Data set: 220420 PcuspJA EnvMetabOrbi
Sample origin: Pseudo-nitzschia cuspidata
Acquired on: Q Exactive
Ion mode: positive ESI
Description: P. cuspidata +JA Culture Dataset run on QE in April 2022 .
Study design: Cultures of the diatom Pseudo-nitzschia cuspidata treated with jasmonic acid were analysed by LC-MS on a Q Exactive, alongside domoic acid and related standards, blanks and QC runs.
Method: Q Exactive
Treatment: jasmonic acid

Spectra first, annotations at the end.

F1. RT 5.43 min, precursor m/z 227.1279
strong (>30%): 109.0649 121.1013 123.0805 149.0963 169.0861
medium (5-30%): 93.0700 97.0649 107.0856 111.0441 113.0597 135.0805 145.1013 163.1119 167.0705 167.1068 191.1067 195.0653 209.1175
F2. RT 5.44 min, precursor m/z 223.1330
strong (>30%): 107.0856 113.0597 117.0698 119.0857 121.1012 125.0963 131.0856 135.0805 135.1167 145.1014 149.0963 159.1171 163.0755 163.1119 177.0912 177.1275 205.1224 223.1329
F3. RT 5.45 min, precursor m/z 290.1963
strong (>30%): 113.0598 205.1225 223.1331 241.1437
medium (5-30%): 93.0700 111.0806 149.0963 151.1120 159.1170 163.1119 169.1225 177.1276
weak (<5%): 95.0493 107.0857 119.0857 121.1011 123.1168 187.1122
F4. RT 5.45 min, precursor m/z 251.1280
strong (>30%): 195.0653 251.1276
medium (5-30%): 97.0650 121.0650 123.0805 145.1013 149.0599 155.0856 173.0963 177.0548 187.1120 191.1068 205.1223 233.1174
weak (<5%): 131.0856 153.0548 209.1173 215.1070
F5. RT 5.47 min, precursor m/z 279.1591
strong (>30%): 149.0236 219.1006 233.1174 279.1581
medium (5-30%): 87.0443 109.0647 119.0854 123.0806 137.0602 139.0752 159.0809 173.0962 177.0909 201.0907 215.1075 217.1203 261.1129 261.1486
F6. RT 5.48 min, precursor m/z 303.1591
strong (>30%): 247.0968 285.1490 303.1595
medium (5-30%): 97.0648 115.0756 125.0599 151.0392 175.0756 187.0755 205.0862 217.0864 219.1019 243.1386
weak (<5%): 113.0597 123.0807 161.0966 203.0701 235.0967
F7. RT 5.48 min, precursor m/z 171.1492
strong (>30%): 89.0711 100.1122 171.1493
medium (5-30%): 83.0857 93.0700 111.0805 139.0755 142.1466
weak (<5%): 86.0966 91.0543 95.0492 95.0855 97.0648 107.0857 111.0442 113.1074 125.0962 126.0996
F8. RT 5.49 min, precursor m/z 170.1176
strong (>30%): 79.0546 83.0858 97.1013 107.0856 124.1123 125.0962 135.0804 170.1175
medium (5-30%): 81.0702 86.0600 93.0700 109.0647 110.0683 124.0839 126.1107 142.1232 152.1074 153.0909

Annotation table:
F1 (227.1279): The ion is C12H19O4+.
Annotated peaks: 93.0700 = C7H9+; 97.0649 = C6H9O+; 107.0856 = C8H11+; 109.0649 = C7H9O+; 111.0441 = C6H7O2+; 113.0597 = C6H9O2+; 135.0805 = C9H11O+; 145.1013 = C11H13+; 149.0963 = C10H13O+; 163.1119 = C11H15O+; 167.0705 = C9H11O3+; 167.1068 = C10H15O2+; 169.0861 = C9H13O3+; 191.1067 = C12H15O2+; 209.1175 = C12H17O3+
F2 (223.1330): The ion is C13H19O3+. Possibly an in-source product of F3.
Annotated peaks: 107.0856 = C8H11+; 113.0597 = C6H9O2+; 117.0698 = C9H9+; 119.0857 = C9H11+; 125.0963 = C8H13O+; 131.0856 = C10H11+; 135.0805 = C9H11O+; 135.1167 = C10H15+; 145.1014 = C11H13+; 149.0963 = C10H13O+; 159.1171 = C12H15+; 163.0755 = C10H11O2+; 163.1119 = C11H15O+; 177.0912 = C11H13O2+; 177.1275 = C12H17O+; 205.1224 = C13H17O2+; 223.1329 = C13H19O3+ (precursor)
F3 (290.1963): The ion is C14H28NO5+.
Annotated peaks: 93.0700 = C7H9+; 95.0493 = C6H7O+; 111.0806 = C7H11O+; 113.0598 = C6H9O2+; 149.0963 = C10H13O+; 151.1120 = C10H15O+; 159.1170 = C12H15+; 163.1119 = C11H15O+; 169.1225 = C10H17O2+; 177.1276 = C12H17O+; 187.1122 = C13H15O+; 205.1225 = C13H17O2+; 223.1331 = C13H19O3+; 241.1437 = C13H21O4+
F4 (251.1280): The ion is C14H19O4+.
Annotated peaks: 97.0650 = C6H9O+; 121.0650 = C8H9O+; 131.0856 = C10H11+; 145.1013 = C11H13+; 149.0599 = C9H9O2+; 153.0548 = C8H9O3+; 155.0856 = C12H11+; 173.0963 = C12H13O+; 177.0548 = C10H9O3+; 187.1120 = C13H15O+; 191.1068 = C12H15O2+; 195.0653 = C10H11O4+; 205.1223 = C13H17O2+; 209.1173 = C12H17O3+; 215.1070 = C14H15O2+; 233.1174 = C14H17O3+; 251.1276 = C14H19O4+ (precursor)
F5 (279.1591): C16H23O4+; most likely C16H22O4 as [M+H]+. No structure assigned.
Annotated peaks: 87.0443 = C4H7O2+; 109.0647 = C7H9O+; 119.0854 = C9H11+; 137.0602 = C8H9O2+; 139.0752 = C8H11O2+; 149.0236 = C8H5O3+; 159.0809 = C11H11O+; 173.0962 = C12H13O+; 177.0909 = C11H13O2+; 201.0907 = C13H13O2+; 215.1075 = C14H15O2+; 233.1174 = C14H17O3+; 261.1486 = C16H21O3+; 279.1581 = C16H23O4+ (precursor)
F6 (303.1591): The ion is C18H23O4+.
Annotated peaks: 97.0648 = C6H9O+; 113.0597 = C6H9O2+; 115.0756 = C6H11O2+; 125.0599 = C7H9O2+; 151.0392 = C8H7O3+; 161.0966 = C11H13O+; 175.0756 = C11H11O2+; 187.0755 = C12H11O2+; 203.0701 = C12H11O3+; 205.0862 = C12H13O3+; 217.0864 = C13H13O3+; 219.1019 = C13H15O3+; 235.0967 = C13H15O4+; 243.1386 = C16H19O2+; 247.0968 = C14H15O4+; 285.1490 = C18H21O3+; 303.1595 = C18H23O4+ (precursor)
F7 (171.1492): C9H19N2O+; most likely C9H18N2O as [M+H]+. No structure assigned. Confidence 0.95.
Annotated peaks: 83.0857 = C6H11+; 89.0711 = C3H9N2O+; 93.0700 = C7H9+; 100.1122 = C6H14N+; 111.0805 = C7H11O+; 113.1074 = C6H13N2+; 125.0962 = C8H13O+; 171.1493 = C9H19N2O+ (precursor)
F8 (170.1176): The ion is C9H16NO2+.
Annotated peaks: 79.0546 = C6H7+; 81.0702 = C6H9+; 83.0858 = C6H11+; 86.0600 = C4H8NO+; 93.0700 = C7H9+; 97.1013 = C7H13+; 107.0856 = C8H11+; 109.0647 = C7H9O+; 124.1123 = C8H14N+; 125.0962 = C8H13O+; 135.0804 = C9H11O+; 142.1232 = C8H16NO+; 152.1074 = C9H14NO+; 153.0909 = C9H13O2+; 170.1175 = C9H16NO2+ (precursor)
Structure candidates for C9H17NO3 [M+H-H2O]+, most likely first: 9-amino-9-oxononanoic acid, NC(=O)CCCCCCCC(=O)O 0.10; something else 0.90
